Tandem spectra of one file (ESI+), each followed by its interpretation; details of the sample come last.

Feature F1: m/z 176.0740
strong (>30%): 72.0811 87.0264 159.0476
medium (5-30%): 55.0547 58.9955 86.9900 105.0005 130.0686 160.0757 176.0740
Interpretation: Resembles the [M+H]+ spectrum of S-allyl-L-cysteine (C=CCSCC(N)C(=O)O, m/z 162.0583); the precursor differs by +CH2. That gives C7H13NO2S ([M+H]+). The scaffold is a hypothesis. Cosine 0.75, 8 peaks. RT = 34 s.
Fragment ions: 55.0547: C4H7+ loss of C3H7NO2S; 58.9955: C2H3S+ loss of C5H11NO2; 86.9900: C3H3OS+ loss of C4H11NO; 87.0264: C4H7S+ loss of C3H7NO2; 130.0686: C6H12NS+ loss of CH2O2; 159.0476: C7H11O2S+ loss of NH3; 176.0740: precursor

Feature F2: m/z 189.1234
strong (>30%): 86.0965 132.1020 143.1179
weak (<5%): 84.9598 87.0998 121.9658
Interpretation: The ion is C8H17N2O3+. Class: Carboxylic acids and derivatives. RT = 34 s.
Fragment ions: 86.0965: C5H12N+ loss of C3H5NO3; 132.1020: C6H14NO2+ loss of C2H3NO; 143.1179: C7H15N2O+ loss of CH2O2

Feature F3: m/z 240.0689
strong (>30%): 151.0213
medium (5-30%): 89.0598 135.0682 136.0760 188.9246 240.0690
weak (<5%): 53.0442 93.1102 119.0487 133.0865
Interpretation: Likely formula C11H13NO3S ([M+H]+, ion C11H14NO3S+). RT = 45 s.
Ranked candidates for C11H13NO3S [M+H]+: O=C(O)C1CSC(Cc2ccc(O)cc2)N1 (in silico), p=17%; none of these, p=83%
Fragment ions: 136.0760: C8H10NO+ loss of C3H4O2S; 151.0213: C8H7OS+ loss of C3H7NO2; 240.0690: precursor

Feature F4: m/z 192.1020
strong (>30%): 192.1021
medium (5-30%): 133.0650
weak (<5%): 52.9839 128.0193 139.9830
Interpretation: The ion is C11H14NO2+. RT = 129 s.
Fragment ions: 133.0650: C9H9O+ loss of C2H5NO; 192.1021: precursor

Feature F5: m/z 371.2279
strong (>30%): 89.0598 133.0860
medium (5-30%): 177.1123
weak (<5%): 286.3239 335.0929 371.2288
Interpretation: [M+H]+ of C16H34O9: Octaethylene glycol, OCCOCCOCCOCCOCCOCCOCCOCCO. RT = 148 s.
Ranked candidates for C16H34O9 [M+H]+: Octaethylene glycol, OCCOCCOCCOCCOCCOCCOCCOCCO, p=92%; none of these, p=8%
Fragment ions: 89.0598: C4H9O2+ (*CCOCCO); 133.0860: C6H13O3+ (*CCOCCOCCO); 177.1123: C8H17O4+ (*CCOCCOCCOCCO); 371.2288: precursor
